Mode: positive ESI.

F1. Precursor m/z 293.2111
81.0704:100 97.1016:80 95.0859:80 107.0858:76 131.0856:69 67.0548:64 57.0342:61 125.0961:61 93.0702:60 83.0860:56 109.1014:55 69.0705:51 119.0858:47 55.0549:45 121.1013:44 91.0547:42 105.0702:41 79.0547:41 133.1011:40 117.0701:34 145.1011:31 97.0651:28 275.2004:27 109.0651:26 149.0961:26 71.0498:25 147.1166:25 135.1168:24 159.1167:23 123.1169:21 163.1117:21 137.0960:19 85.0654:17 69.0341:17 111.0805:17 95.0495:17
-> C18H30O4, seen as [M+H-H2O]+: FA 18:3;O2. Only the carbons, unsaturation and extra oxygens of the chain are known. Compound class: fatty acid. Eluted at 225 s.
Annotated peaks: 55.0549 C4H7+; 57.0342 C3H5O+; 67.0548 C5H7+; 69.0341 C4H5O+; 69.0705 C5H9+; 71.0498 C4H7O+; 79.0547 C6H7+; 81.0704 C6H9+; 83.0860 C6H11+; 85.0654 C5H9O+; 91.0547 C7H7+; 93.0702 C7H9+; 95.0495 C6H7O+; 95.0859 C7H11+; 97.0651 C6H9O+; 97.1016 C7H13+; 105.0702 C8H9+; 107.0858 C8H11+; 109.0651 C7H9O+; 109.1014 C8H13+; 111.0805 C7H11O+; 117.0701 C9H9+; 119.0858 C9H11+; 125.0961 C8H13O+; 131.0856 C10H11+; 137.0960 C9H13O+; 149.0961 C10H13O+; 163.1117 C11H15O+; 275.2004 C18H27O2+ loss of H2O

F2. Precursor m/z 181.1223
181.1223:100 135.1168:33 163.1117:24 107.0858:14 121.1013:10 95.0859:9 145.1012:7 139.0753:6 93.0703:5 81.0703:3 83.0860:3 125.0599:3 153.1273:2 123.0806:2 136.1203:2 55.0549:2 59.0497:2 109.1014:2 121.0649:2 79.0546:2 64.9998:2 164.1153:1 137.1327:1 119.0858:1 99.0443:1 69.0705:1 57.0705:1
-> [M+H]+ of Dihydroactinidiolide (C11H16O2); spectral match. CC1(C)CCCC2(C)OC(=O)C=C12. Belongs to Organoheterocyclic compounds > Benzofurans. Eluted at 227 s.
Annotated peaks: 55.0549 C4H7+; 57.0705 C4H9+; 59.0497 C3H7O+; 69.0705 C5H9+; 79.0546 C6H7+; 81.0703 C6H9+; 83.0860 C6H11+ loss of C5H6O2; 93.0703 C7H9+ loss of C4H8O2; 95.0859 C7H11+ loss of C4H6O2; 107.0858 C8H11+ loss of C3H6O2; 109.1014 C8H13+ loss of C3H4O2; 119.0858 C9H11+ loss of C2H6O2; 121.0649 C8H9O+ loss of C3H8O; 123.0806 C8H11O+ loss of C3H6O; 125.0599 C7H9O2+ loss of C4H8; 137.1327 C10H17+ loss of CO2; 139.0753 C8H11O2+ loss of C3H6; 153.1273 C10H17O+ loss of CO; 163.1117 C11H15O+ loss of H2O; 181.1223 precursor

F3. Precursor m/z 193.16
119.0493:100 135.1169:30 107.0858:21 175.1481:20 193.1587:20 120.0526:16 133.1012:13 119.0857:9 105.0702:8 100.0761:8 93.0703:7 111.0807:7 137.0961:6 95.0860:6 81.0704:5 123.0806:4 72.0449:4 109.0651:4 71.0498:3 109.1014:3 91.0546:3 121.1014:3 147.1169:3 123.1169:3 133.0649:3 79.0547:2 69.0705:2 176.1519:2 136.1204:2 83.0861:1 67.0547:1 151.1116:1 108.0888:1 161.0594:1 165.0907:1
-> Unassigned. Eluted at 227 s.

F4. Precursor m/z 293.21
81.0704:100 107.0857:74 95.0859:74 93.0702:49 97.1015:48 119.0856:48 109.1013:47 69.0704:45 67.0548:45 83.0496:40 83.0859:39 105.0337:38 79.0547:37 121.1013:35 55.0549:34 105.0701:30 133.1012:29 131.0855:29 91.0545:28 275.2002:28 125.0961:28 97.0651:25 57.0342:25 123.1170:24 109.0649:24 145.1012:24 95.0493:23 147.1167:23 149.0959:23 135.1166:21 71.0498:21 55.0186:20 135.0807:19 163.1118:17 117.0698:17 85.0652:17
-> [M+H-H2O]+ of FA 18:3;O2, C18H30O4; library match, given at the level the spectrum supports. The places of the oxygens and of any double bond are not determined. Belongs to fatty acid. Eluted at 228 s.
Annotated peaks: 55.0186 C3H3O+; 55.0549 C4H7+; 57.0342 C3H5O+; 67.0548 C5H7+; 69.0704 C5H9+; 71.0498 C4H7O+; 79.0547 C6H7+; 81.0704 C6H9+; 83.0496 C5H7O+; 83.0859 C6H11+; 85.0652 C5H9O+; 91.0545 C7H7+; 93.0702 C7H9+; 95.0493 C6H7O+; 95.0859 C7H11+; 97.0651 C6H9O+; 97.1015 C7H13+; 105.0701 C8H9+; 107.0857 C8H11+; 109.0649 C7H9O+; 109.1013 C8H13+; 117.0698 C9H9+; 119.0856 C9H11+; 125.0961 C8H13O+; 131.0855 C10H11+; 135.0807 C9H11O+; 149.0959 C10H13O+; 163.1118 C11H15O+; 275.2002 C18H27O2+ loss of H2O

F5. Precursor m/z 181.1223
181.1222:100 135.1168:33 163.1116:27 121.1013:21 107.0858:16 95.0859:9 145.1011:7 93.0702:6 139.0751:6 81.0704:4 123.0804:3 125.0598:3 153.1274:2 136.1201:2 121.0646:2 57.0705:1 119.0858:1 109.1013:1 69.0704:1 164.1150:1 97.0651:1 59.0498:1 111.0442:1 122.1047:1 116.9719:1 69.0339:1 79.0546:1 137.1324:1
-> [M+H]+ of Dihydroactinidiolide (C11H16O2); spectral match. CC1(C)CCCC2(C)OC(=O)C=C12. Class: Organoheterocyclic compounds / Benzofurans. Eluted at 230 s.
Annotated peaks: 57.0705 C4H9+; 59.0498 C3H7O+; 69.0339 C4H5O+; 69.0704 C5H9+; 79.0546 C6H7+; 81.0704 C6H9+; 93.0702 C7H9+ loss of C4H8O2; 95.0859 C7H11+ loss of C4H6O2; 97.0651 C6H9O+ loss of C5H8O; 107.0858 C8H11+ loss of C3H6O2; 109.1013 C8H13+ loss of C3H4O2; 111.0442 C6H7O2+ loss of C5H10; 119.0858 C9H11+ loss of C2H6O2; 121.0646 C8H9O+ loss of C3H8O; 123.0804 C8H11O+ loss of C3H6O; 125.0598 C7H9O2+ loss of C4H8; 137.1324 C10H17+ loss of CO2; 139.0751 C8H11O2+ loss of C3H6; 153.1274 C10H17O+ loss of CO; 163.1116 C11H15O+ loss of H2O; 181.1222 precursor

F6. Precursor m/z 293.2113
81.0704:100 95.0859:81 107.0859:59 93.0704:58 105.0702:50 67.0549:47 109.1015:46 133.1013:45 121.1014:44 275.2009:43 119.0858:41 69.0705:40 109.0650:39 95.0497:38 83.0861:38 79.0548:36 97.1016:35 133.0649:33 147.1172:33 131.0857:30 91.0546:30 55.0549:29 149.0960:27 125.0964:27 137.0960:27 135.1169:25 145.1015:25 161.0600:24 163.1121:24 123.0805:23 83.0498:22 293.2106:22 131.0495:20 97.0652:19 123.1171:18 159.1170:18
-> FA 18:3;O2, C18H30O4, [M+H-H2O]+ (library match). Compound class: fatty acid. Eluted at 231 s.
Annotated peaks: 55.0549 C4H7+; 67.0549 C5H7+; 69.0705 C5H9+; 79.0548 C6H7+; 81.0704 C6H9+; 83.0498 C5H7O+; 83.0861 C6H11+; 91.0546 C7H7+; 93.0704 C7H9+; 95.0497 C6H7O+; 95.0859 C7H11+; 97.0652 C6H9O+; 97.1016 C7H13+; 105.0702 C8H9+; 107.0859 C8H11+; 109.0650 C7H9O+; 109.1015 C8H13+; 119.0858 C9H11+; 123.0805 C8H11O+; 125.0964 C8H13O+; 131.0857 C10H11+; 137.0960 C9H13O+; 149.0960 C10H13O+; 163.1121 C11H15O+; 275.2009 C18H27O2+ loss of H2O; 293.2106 precursor

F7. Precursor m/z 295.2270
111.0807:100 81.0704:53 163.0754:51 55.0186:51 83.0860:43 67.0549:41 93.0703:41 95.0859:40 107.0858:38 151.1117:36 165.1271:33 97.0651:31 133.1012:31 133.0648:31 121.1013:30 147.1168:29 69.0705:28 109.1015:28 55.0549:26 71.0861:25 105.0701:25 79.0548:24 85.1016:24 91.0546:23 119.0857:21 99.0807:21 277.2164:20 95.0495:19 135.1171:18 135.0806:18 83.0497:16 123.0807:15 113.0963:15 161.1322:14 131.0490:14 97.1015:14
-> Formula only (level 4): C18H30O3, [M+H]+. Eluted at 232 s.
Annotated peaks: 55.0186 C3H3O+; 55.0549 C4H7+; 67.0549 C5H7+; 69.0705 C5H9+; 71.0861 C5H11+; 79.0548 C6H7+; 81.0704 C6H9+; 83.0497 C5H7O+; 83.0860 C6H11+; 85.1016 C6H13+; 91.0546 C7H7+; 93.0703 C7H9+; 95.0495 C6H7O+; 95.0859 C7H11+; 97.0651 C6H9O+; 97.1015 C7H13+; 99.0807 C6H11O+; 105.0701 C8H9+; 107.0858 C8H11+; 109.1015 C8H13+; 111.0807 C7H11O+; 113.0963 C7H13O+; 119.0857 C9H11+; 123.0807 C8H11O+; 131.0490 C9H7O+; 133.0648 C9H9O+; 135.0806 C9H11O+; 151.1117 C10H15O+; 161.1322 C12H17+; 165.1271 C11H17O+; 277.2164 C18H29O2+ loss of H2O

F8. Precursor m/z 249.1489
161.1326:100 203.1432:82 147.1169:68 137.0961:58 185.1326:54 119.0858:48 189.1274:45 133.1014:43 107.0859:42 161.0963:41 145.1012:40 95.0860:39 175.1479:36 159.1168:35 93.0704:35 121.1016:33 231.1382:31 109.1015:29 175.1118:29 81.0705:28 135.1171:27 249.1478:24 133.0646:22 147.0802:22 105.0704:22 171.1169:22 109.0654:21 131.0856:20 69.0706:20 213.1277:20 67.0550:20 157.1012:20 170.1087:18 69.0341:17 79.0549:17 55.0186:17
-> Level 3: C15H20O3 | [M+H]+ | parthenolide or isomer | C=C1C(=O)OC2C1CCC(C)=CCCC1(C)OC21 The spectrum does not separate it from Damsin (C=C1C(=O)OC2C1CCC(C)C1CCC(=O)C12C). Class: Lipids and lipid-like molecules > Prenol lipids. Eluted at 233 s.
Annotated peaks: 67.0550 C5H7+; 69.0706 C5H9+; 79.0549 C6H7+; 81.0705 C6H9+; 93.0704 C7H9+; 95.0860 C7H11+; 105.0704 C8H9+; 107.0859 C8H11+; 109.0654 C7H9O+; 109.1015 C8H13+; 119.0858 C9H11+; 131.0856 C10H11+; 133.0646 C9H9O+; 147.0802 C10H11O+; 157.1012 C12H13+ loss of C3H8O3; 161.0963 C11H13O+ loss of C4H8O2; 161.1326 C12H17+ loss of C3H4O3; 171.1169 C13H15+ loss of C2H6O3; 175.1118 C12H15O+ loss of C3H6O2; 175.1479 C13H19+ loss of C2H2O3; 185.1326 C14H17+ loss of CH2O2 + H2O; 189.1274 C13H17O+ loss of C2H4O2; 203.1432 C14H19O+ loss of CH2O2; 213.1277 C15H17O+ loss of 2 H2O; 231.1382 C15H19O2+ loss of H2O; 249.1478 precursor

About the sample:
Organism or sample type: Euphorbiaceae
Acquired on: Q-Exactive Plus
Preparation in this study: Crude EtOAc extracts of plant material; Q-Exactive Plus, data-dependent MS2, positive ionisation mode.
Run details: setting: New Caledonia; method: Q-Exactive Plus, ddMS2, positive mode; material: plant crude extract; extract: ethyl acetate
Dataset: New Caledonian Euphorbiaceae part1
Accession: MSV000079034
